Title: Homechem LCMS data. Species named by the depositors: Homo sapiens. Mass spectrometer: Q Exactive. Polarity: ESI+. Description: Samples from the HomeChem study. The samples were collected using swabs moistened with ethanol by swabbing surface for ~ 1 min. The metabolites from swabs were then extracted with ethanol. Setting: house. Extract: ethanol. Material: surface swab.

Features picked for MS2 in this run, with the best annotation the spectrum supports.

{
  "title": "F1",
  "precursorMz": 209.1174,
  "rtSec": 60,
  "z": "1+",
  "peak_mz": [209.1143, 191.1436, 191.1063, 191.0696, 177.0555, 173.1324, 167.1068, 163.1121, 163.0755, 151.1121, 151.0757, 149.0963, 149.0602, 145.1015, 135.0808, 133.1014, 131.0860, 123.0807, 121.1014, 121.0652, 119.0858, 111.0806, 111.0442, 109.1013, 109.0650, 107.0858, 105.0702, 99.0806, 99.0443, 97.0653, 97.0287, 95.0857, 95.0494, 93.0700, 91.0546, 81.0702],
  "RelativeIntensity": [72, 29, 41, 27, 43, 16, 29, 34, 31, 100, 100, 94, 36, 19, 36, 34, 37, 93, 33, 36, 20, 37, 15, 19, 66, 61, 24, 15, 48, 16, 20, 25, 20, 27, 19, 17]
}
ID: No annotation.

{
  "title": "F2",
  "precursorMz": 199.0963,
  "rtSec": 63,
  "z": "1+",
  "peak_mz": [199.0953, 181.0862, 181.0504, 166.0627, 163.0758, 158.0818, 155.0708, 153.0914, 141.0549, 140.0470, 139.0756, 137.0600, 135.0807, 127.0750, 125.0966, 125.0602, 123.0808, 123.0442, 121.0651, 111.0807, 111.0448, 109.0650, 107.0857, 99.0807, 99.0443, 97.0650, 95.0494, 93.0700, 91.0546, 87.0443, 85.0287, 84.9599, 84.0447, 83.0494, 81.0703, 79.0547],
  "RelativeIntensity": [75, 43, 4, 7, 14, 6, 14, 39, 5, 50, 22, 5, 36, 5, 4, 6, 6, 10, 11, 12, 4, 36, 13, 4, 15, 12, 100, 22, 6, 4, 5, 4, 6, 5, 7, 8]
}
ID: No confident match or formula.

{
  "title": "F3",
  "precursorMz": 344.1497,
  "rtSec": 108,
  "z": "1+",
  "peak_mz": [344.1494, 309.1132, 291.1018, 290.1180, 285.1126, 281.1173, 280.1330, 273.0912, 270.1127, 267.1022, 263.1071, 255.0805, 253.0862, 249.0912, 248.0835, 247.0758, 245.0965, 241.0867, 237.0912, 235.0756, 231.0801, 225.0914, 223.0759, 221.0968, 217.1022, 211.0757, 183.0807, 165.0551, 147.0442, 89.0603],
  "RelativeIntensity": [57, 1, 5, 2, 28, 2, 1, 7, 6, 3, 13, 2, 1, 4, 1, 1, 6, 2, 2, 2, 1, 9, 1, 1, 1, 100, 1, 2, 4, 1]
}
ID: Tentative composition C19H22NO5+. (p = 0.84).
Annotated peaks: m/z 147.0442 C9H7O2+; m/z 211.0757 C14H11O2+; m/z 225.0914 C15H13O2+; m/z 245.0965 C18H13O+ loss of CH9NO4; m/z 249.0912 C17H13O2+ loss of C2H9NO3; m/z 263.1071 C18H15O2+ loss of CH7NO3; m/z 270.1127 C16H16NO3+ loss of C3H6O2; m/z 273.0912 C19H13O2+ loss of H9NO3; m/z 285.1126 C17H17O4+ loss of C2H5NO; m/z 291.1018 C19H15O3+ loss of 2 H2O + NH3; m/z 344.1494 precursor

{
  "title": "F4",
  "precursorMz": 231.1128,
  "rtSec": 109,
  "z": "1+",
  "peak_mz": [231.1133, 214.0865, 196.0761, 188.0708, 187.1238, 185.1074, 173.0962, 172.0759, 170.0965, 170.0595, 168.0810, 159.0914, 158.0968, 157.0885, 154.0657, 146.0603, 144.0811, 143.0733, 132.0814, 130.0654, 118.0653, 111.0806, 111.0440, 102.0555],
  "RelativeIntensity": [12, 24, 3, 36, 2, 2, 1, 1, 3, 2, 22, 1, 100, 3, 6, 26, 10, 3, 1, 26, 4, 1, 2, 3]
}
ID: [M+H]+ of Tetrahydroharman-3-carboxylic acid (C13H14N2O2); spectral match. CC1NC(C(=O)O)Cc2c1[nH]c1ccccc21. Compound class: Harmala alkaloids.
Annotated peaks: m/z 102.0555 C4H8NO2+; m/z 118.0653 C8H8N+; m/z 130.0654 C9H8N+ indolylmethyl (quinolinium); m/z 132.0814 C9H10N+ loss of C4H5NO2; m/z 144.0811 C10H10N+ loss of C3H5NO2; m/z 146.0603 C9H8NO+ loss of C4H7NO; m/z 154.0657 C11H8N+ loss of C2H7NO2; m/z 158.0968 C11H12N+ loss of C2H3NO2; m/z 159.0914 C10H11N2+ tryptophan immonium; m/z 168.0810 C12H10N+ loss of CH5NO2; m/z 170.0595 C11H8NO+ loss of C2H7NO; m/z 170.0965 C12H12N+ loss of CH3NO2; m/z 172.0759 C11H10NO+ loss of C2H5NO; m/z 185.1074 C12H13N2+ loss of CH2O2; m/z 187.1238 C12H15N2+ loss of CO2; m/z 188.0708 C11H10NO2+ loss of C2H5N; m/z 196.0761 C13H10NO+ loss of H2O + NH3; m/z 214.0865 C13H12NO2+ loss of NH3; m/z 231.1133 precursor

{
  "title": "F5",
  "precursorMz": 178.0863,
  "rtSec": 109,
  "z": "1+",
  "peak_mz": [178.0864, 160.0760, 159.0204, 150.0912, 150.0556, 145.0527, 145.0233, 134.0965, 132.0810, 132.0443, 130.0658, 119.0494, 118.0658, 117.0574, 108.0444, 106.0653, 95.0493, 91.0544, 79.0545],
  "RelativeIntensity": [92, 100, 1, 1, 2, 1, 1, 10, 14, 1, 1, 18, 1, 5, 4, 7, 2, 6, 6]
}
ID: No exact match. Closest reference: Loroquine, O=C1CCn2ccc(CO)c21 ([M+H]+ 152.0706), shifted by +26.0157 (+C2H2). Likely C10H11NO2, observed as [M+H]+. The formula is firmer than the structure.
Annotated peaks: m/z 79.0545 C6H7+ loss of C4H5NO2; m/z 91.0544 C7H7+ loss of C3H5NO2; m/z 95.0493 C6H7O+ loss of C4H5NO; m/z 106.0653 C7H8N+ loss of C3H4O2; m/z 108.0444 C6H6NO+ loss of C4H6O; m/z 132.0810 C9H10N+ loss of CH2O2; m/z 150.0912 C9H12NO+ loss of CO; m/z 160.0760 C10H10NO+ loss of H2O; m/z 178.0864 precursor

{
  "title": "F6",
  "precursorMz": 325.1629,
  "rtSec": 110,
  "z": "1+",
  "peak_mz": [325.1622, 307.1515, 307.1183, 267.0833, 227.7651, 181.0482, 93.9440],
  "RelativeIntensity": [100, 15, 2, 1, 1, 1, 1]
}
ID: C15H26NaO6+; most likely C15H26O6 as [M+Na]+. No structure assigned. (p = 0.91).
Annotated peaks: m/z 181.0482 C7H10NaO4+; m/z 267.0833 C11H16NaO6+ loss of C4H10; m/z 307.1515 C15H24NaO5+ loss of H2O; m/z 325.1622 precursor

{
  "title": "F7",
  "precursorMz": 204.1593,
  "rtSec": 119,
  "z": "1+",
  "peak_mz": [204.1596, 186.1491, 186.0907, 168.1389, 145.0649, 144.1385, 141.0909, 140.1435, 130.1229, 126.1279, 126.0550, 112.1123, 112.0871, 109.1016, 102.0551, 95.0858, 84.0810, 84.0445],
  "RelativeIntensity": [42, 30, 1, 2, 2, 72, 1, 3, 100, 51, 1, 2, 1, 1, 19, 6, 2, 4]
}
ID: Composition C10H22NO3+; not identified further. Likely class: Carboxylic acids and derivatives. (p = 1.00).
Annotated peaks: m/z 95.0858 C7H11+; m/z 102.0551 C4H8NO2+; m/z 126.1279 C8H16N+ loss of C2H6O3; m/z 130.1229 C7H16NO+ loss of C3H6O2; m/z 144.1385 C8H18NO+ loss of C2H4O2; m/z 186.1491 C10H20NO2+ loss of H2O; m/z 204.1596 precursor

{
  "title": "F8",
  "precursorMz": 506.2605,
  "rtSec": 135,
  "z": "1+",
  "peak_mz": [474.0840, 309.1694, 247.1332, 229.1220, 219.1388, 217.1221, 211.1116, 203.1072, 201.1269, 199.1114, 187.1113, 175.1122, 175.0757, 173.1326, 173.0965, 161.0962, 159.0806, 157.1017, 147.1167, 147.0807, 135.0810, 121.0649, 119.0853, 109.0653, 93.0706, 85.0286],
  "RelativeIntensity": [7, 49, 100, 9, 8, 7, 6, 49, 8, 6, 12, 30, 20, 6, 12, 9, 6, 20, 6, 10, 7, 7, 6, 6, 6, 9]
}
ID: C23H40NO11+; most likely C23H36O11 as [M+NH4]+. No structure assigned. (p = 0.91).
Annotated peaks: m/z 85.0286 C4H5O2+; m/z 93.0706 C7H9+; m/z 109.0653 C7H9O+; m/z 119.0853 C9H11+; m/z 121.0649 C8H9O+; m/z 147.0807 C10H11O+; m/z 147.1167 C11H15+; m/z 157.1017 C12H13+; m/z 159.0806 C11H11O+; m/z 161.0962 C11H13O+; m/z 173.0965 C12H13O+; m/z 173.1326 C13H17+; m/z 175.0757 C11H11O2+; m/z 175.1122 C12H15O+; m/z 187.1113 C13H15O+; m/z 199.1114 C14H15O+; m/z 201.1269 C14H17O+; m/z 203.1072 C13H15O2+; m/z 211.1116 C15H15O+; m/z 217.1221 C14H17O2+; m/z 219.1388 C14H19O2+; m/z 229.1220 C15H17O2+; m/z 247.1332 C15H19O3+; m/z 309.1694 C17H25O5+

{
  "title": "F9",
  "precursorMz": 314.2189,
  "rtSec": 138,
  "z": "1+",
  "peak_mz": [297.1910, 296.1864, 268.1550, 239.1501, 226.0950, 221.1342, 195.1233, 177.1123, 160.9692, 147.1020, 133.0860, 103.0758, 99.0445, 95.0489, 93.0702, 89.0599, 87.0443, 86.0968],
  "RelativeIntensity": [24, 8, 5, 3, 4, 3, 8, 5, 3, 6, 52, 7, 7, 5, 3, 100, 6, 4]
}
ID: C13H32NO7+; most likely C13H28O7 as [M+NH4]+. No structure assigned. Likely class: Organooxygen compounds. (p = 0.98).
Annotated peaks: m/z 87.0443 C4H7O2+; m/z 89.0599 C4H9O2+; m/z 95.0489 C6H7O+; m/z 99.0445 C5H7O2+; m/z 103.0758 C5H11O2+; m/z 147.1020 C7H15O3+; m/z 195.1233 C8H19O5+; m/z 297.1910 C13H29O7+ loss of NH3
Chance of each structure for C13H28O7 [M+NH4]+: hexaethylene glycol monomethyl ether, COCCOCCOCCOCCOCCOCCO: 30%; OCCCOCCOCCOCCOCCOCCO: 25%; CC(O)COCCOCCOCCOCCOCCO: 7%; other: 38%

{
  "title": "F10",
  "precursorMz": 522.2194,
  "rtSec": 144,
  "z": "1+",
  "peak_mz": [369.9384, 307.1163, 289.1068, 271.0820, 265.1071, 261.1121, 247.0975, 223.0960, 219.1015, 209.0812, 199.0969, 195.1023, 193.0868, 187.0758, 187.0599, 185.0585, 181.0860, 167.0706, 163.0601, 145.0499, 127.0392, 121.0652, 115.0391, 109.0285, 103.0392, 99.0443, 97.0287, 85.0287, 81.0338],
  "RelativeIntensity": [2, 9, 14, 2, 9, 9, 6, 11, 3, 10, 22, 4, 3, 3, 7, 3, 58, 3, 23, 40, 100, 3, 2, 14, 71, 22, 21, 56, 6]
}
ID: C22H36NO13+; most likely C22H32O13 as [M+NH4]+. No structure assigned. (p = 0.99).
Annotated peaks: m/z 81.0338 C5H5O+; m/z 85.0287 C4H5O2+; m/z 97.0287 C5H5O2+; m/z 99.0443 C5H7O2+; m/z 103.0392 C4H7O3+; m/z 109.0285 C6H5O2+; m/z 127.0392 C6H7O3+; m/z 145.0499 C6H9O4+; m/z 163.0601 C6H11O5+; m/z 181.0860 C10H13O3+; m/z 187.0599 C8H11O5+; m/z 199.0969 C10H15O4+; m/z 209.0812 C11H13O4+; m/z 223.0960 C12H15O4+; m/z 247.0975 C14H15O4+; m/z 261.1121 C15H17O4+; m/z 265.1071 C14H17O5+

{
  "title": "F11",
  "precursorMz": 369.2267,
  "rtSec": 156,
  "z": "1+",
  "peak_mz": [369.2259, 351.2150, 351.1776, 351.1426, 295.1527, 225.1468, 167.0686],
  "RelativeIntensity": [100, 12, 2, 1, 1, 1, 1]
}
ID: C18H34NaO6+; most likely C18H34O6 as [M+Na]+. No structure assigned. (p = 0.98).
Annotated peaks: m/z 167.0686 C7H12NaO3+; m/z 225.1468 C11H22NaO3+; m/z 295.1527 C14H24NaO5+ loss of C4H10O; m/z 351.2150 C18H32NaO5+ loss of H2O; m/z 369.2259 precursor
Chance of each structure for C18H34O6 [M+Na]+: Phloionic acid, O=C(O)CCCCCCCC(O)C(O)CCCCCCCC(=O)O: 14%; 13-(2,3-dihydroxycyclopentyl)-6,7-dihydroxytridecanoic acid, O=C(O)CCCCC(O)C(O)CCCCCCC1CCC(O)C1O: 3%; other: 83%

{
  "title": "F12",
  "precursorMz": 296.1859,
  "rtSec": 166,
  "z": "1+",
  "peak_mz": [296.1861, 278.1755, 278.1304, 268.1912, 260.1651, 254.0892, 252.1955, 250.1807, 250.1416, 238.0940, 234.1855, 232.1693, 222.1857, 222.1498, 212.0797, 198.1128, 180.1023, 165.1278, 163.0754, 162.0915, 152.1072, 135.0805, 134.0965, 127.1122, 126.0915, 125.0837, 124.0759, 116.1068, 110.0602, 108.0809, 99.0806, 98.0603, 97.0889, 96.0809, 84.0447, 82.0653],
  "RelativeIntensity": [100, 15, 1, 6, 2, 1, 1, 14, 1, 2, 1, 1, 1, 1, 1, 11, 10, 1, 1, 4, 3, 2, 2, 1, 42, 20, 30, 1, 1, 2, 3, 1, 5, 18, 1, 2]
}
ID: Composition C16H26NO4+; not identified further. (p = 0.99).
Annotated peaks: m/z 82.0653 C5H8N+; m/z 96.0809 C6H10N+; m/z 99.0806 C6H11O+; m/z 108.0809 C7H10N+; m/z 124.0759 C7H10NO+; m/z 126.0915 C7H12NO+; m/z 134.0965 C9H12N+; m/z 152.1072 C9H14NO+; m/z 162.0915 C10H12NO+; m/z 180.1023 C10H14NO2+; m/z 198.1128 C10H16NO3+ loss of C6H10O; m/z 250.1807 C15H24NO2+ loss of CH2O2; m/z 260.1651 C16H22NO2+ loss of 2 H2O; m/z 268.1912 C15H26NO3+ loss of CO; m/z 278.1755 C16H24NO3+ loss of H2O; m/z 296.1861 precursor

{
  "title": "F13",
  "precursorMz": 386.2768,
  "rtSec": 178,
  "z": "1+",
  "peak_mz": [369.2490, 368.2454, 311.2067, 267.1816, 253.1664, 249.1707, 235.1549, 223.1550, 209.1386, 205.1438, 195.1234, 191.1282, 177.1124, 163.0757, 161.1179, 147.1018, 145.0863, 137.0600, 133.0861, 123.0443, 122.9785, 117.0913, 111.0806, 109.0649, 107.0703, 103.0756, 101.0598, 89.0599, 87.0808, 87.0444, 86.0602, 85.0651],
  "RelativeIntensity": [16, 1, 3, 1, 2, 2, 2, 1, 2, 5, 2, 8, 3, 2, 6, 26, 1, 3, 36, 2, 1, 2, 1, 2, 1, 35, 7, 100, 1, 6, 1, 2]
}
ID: C17H40NO8+; most likely C17H36O8 as [M+NH4]+. No structure assigned. Likely class: Organooxygen compounds. (p = 0.96).
Annotated peaks: m/z 87.0444 C4H7O2+; m/z 89.0599 C4H9O2+; m/z 101.0598 C5H9O2+; m/z 103.0756 C5H11O2+; m/z 147.1018 C7H15O3+; m/z 161.1179 C8H17O3+; m/z 191.1282 C9H19O4+; m/z 205.1438 C10H21O4+; m/z 369.2490 C17H37O8+ loss of NH3

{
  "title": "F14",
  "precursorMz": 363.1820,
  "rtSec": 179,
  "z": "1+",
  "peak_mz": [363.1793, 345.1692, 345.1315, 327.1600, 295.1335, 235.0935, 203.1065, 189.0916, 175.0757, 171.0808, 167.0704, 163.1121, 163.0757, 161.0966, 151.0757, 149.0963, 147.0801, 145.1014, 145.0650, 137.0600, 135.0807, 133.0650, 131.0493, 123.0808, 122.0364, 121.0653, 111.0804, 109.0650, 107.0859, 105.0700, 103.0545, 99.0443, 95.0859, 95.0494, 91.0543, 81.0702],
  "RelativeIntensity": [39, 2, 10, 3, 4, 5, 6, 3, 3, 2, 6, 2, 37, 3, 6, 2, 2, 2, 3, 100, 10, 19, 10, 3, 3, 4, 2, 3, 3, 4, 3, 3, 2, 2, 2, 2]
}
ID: Tentative: Secoisolariciresinol (C20H26O6, [M+H]+), COc1cc(CC(CO)C(CO)Cc2ccc(O)c(OC)c2)ccc1O, or a close isomer. Compound class: Lignans, neolignans and related compounds / Dibenzylbutane lignans.
Annotated peaks: m/z 91.0543 C7H7+; m/z 103.0545 C8H7+; m/z 105.0700 C8H9+; m/z 131.0493 C9H7O+; m/z 133.0650 C9H9O+; m/z 137.0600 C8H9O2+; m/z 145.0650 C10H9O+; m/z 151.0757 C9H11O2+; m/z 163.0757 C10H11O2+; m/z 171.0808 C12H11O+; m/z 175.0757 C11H11O2+; m/z 189.0916 C12H13O2+; m/z 203.1065 C13H15O2+; m/z 363.1793 precursor

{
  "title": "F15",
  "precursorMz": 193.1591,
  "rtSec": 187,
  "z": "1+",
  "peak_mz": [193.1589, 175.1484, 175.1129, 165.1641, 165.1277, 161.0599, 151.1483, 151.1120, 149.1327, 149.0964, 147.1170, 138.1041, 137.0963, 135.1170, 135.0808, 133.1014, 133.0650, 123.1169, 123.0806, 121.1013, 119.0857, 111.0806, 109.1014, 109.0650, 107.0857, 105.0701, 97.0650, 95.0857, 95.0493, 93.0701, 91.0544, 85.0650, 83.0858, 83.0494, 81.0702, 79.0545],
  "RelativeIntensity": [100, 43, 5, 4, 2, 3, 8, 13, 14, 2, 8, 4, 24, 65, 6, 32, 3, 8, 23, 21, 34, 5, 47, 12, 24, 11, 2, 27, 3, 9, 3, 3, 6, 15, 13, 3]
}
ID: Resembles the [M+H]+ spectrum of b-Caryophyllene oxide (C=C1CCC2OC2(C)CCC2C1CC2(C)C, m/z 221.1900); the precursor differs by -C2H4. Formula C13H20O, [M+H]+. Treat the relationship as a lead only.
Annotated peaks: m/z 79.0545 C6H7+; m/z 81.0702 C6H9+; m/z 83.0494 C5H7O+; m/z 83.0858 C6H11+; m/z 85.0650 C5H9O+; m/z 91.0544 C7H7+; m/z 93.0701 C7H9+; m/z 95.0493 C6H7O+ loss of C7H14; m/z 95.0857 C7H11+ loss of C6H10O; m/z 97.0650 C6H9O+ loss of C7H12; m/z 105.0701 C8H9+ loss of C5H12O; m/z 107.0857 C8H11+ loss of C5H10O; m/z 109.0650 C7H9O+ loss of C6H12; m/z 109.1014 C8H13+ loss of C5H8O; m/z 111.0806 C7H11O+ loss of C6H10; m/z 119.0857 C9H11+ loss of C4H10O; m/z 123.1169 C9H15+ loss of C4H6O; m/z 135.1170 C10H15+ loss of C3H6O; m/z 137.0963 C9H13O+ loss of C4H8; m/z 147.1170 C11H15+ loss of C2H6O; m/z 149.1327 C11H17+ loss of C2H4O; m/z 151.1120 C10H15O+ loss of C3H6; m/z 165.1277 C11H17O+ loss of C2H4; m/z 175.1484 C13H19+ loss of H2O; m/z 193.1589 precursor

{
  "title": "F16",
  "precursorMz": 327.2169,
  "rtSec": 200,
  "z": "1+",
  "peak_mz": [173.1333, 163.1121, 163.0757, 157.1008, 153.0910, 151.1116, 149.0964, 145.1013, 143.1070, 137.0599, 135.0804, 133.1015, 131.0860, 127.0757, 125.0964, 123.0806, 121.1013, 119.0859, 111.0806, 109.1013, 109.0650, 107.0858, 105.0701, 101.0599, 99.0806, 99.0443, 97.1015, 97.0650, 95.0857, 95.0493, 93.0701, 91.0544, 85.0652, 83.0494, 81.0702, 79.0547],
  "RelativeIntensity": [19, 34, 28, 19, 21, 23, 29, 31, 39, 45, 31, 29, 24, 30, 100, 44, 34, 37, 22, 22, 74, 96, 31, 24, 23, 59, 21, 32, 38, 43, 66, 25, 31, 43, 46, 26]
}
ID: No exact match. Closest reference: FA 18:3;O2 ([M+H-H2O]+ 293.2111), shifted by +34.0055 (+H2O2). Ion formula C18H31O5+. The formula is firmer than the structure.
Annotated peaks: m/z 79.0547 C6H7+; m/z 81.0702 C6H9+; m/z 83.0494 C5H7O+; m/z 85.0652 C5H9O+; m/z 91.0544 C7H7+; m/z 93.0701 C7H9+; m/z 95.0493 C6H7O+; m/z 95.0857 C7H11+; m/z 97.0650 C6H9O+; m/z 97.1015 C7H13+; m/z 101.0599 C5H9O2+; m/z 105.0701 C8H9+; m/z 107.0858 C8H11+; m/z 109.0650 C7H9O+; m/z 109.1013 C8H13+; m/z 111.0806 C7H11O+; m/z 119.0859 C9H11+; m/z 127.0757 C7H11O2+; m/z 131.0860 C10H11+; m/z 143.1070 C8H15O2+; m/z 145.1013 C11H13+; m/z 149.0964 C10H13O+; m/z 151.1116 C10H15O+; m/z 153.0910 C9H13O2+; m/z 157.1008 C12H13+; m/z 163.1121 C11H15O+

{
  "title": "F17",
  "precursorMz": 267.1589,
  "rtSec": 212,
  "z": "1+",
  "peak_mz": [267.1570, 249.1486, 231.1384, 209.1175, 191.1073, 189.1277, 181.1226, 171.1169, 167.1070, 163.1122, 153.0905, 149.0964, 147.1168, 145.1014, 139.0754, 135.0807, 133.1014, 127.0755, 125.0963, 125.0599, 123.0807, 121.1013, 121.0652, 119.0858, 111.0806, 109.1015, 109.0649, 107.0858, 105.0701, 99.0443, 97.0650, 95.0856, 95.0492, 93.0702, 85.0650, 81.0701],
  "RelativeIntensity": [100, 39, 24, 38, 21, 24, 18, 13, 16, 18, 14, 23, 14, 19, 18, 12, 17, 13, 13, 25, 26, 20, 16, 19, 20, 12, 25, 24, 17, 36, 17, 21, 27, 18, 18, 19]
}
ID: No confident match or formula.

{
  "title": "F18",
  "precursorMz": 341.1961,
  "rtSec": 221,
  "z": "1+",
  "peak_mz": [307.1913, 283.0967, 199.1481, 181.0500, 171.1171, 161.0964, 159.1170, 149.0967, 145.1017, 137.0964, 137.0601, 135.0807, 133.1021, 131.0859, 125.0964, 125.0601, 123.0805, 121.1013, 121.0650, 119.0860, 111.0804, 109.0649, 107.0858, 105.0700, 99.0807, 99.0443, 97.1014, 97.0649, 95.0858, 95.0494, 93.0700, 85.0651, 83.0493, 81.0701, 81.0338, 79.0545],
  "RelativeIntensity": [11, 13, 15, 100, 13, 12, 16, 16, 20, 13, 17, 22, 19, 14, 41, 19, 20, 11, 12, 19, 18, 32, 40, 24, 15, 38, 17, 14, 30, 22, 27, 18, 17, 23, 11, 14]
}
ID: C18H29O6+; most likely C18H28O6 as [M+H]+. No structure assigned. (p = 0.93).
Annotated peaks: m/z 79.0545 C6H7+; m/z 81.0338 C5H5O+; m/z 81.0701 C6H9+; m/z 83.0493 C5H7O+; m/z 85.0651 C5H9O+; m/z 93.0700 C7H9+; m/z 95.0494 C6H7O+; m/z 95.0858 C7H11+; m/z 97.0649 C6H9O+; m/z 97.1014 C7H13+; m/z 99.0443 C5H7O2+; m/z 99.0807 C6H11O+; m/z 105.0700 C8H9+; m/z 107.0858 C8H11+; m/z 109.0649 C7H9O+; m/z 111.0804 C7H11O+; m/z 119.0860 C9H11+; m/z 121.0650 C8H9O+; m/z 125.0601 C7H9O2+; m/z 131.0859 C10H11+; m/z 137.0601 C8H9O2+; m/z 137.0964 C9H13O+; m/z 145.1017 C11H13+; m/z 149.0967 C10H13O+; m/z 159.1170 C12H15+; m/z 161.0964 C11H13O+; m/z 171.1171 C13H15+; m/z 181.0500 C9H9O4+; m/z 199.1481 C15H19+
